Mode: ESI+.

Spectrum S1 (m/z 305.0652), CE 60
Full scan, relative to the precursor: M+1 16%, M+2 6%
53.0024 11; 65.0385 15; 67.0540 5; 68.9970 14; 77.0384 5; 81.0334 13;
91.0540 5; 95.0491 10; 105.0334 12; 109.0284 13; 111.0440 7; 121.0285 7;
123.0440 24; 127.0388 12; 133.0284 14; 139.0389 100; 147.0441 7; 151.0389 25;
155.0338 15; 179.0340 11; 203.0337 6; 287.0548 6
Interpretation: Peaks explained: 155.0338 C7H7O4+, 151.0389 C8H7O3+, 139.0389 C7H7O3+, 133.0284 C8H5O2+, 123.0440 C7H7O2+, 65.0385 C5H5+. C15H13O7+; most likely C15H12O7 as [M+H]+. No structure assigned. Retention time: 1.8 min.

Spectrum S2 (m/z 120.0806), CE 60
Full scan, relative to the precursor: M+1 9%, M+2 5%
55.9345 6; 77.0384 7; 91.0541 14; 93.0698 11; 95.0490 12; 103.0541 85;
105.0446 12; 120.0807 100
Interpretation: Peaks explained: 103.0541 C8H7+, 93.0698 C7H9+, 91.0541 C7H7+, 77.0384 C6H5+. Ion formula C8H10N+; adduct and structure open. Possibly formed in the source. Retention time: 1.8 min.

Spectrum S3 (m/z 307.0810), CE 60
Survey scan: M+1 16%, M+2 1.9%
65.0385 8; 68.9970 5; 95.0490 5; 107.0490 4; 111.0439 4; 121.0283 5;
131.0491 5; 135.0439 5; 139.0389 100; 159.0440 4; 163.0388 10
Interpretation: Main product ions: 163.0388 C9H7O3+, 139.0389 C7H7O3+, 135.0439 C8H7O2+, 95.0490 C6H7O+. C15H14O7, [M+H]+: Epigallocatechin or an isomer (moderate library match). Oc1cc(O)c2c(c1)OC(c1cc(O)c(O)c(O)c1)C(O)C2. Belongs to Flavonoids. Retention time: 1.8 min.

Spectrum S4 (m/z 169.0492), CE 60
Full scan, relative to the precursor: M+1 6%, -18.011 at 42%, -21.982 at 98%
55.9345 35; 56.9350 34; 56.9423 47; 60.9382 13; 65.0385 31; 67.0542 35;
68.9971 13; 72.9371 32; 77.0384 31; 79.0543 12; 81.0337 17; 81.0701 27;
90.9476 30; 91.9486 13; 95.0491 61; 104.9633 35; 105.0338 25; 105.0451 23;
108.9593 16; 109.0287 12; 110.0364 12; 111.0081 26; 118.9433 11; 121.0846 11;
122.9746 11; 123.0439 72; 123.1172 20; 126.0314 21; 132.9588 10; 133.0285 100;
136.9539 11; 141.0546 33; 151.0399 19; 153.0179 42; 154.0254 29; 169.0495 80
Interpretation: Main product ions: 153.0179 C7H5O4+, 133.0285 C8H5O2+, 123.0439 C7H7O2+, 95.0491 C6H7O+. C8H9O4+; most likely C8H8O4 as [M+H]+. No structure assigned. Retention time: 1.9 min.

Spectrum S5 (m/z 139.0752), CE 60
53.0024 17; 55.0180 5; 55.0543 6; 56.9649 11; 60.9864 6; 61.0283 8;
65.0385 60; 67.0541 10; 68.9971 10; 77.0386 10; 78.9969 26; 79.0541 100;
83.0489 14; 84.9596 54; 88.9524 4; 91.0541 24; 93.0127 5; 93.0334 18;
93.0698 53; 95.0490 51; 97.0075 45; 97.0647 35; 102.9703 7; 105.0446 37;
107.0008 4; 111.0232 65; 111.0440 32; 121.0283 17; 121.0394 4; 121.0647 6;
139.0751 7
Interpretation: Ion formula C8H11O2+; adduct and structure open. Retention time: 1.9 min.

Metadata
Acquired on: Thermo Q Exactive Orbitrap
Run details: run type: pooled QC; method: positive mode; material: Plant; chromatography: Reversed phase; ACQUITY UPLC BEH C18 (100 x 2.1mm,1.7um)
Title: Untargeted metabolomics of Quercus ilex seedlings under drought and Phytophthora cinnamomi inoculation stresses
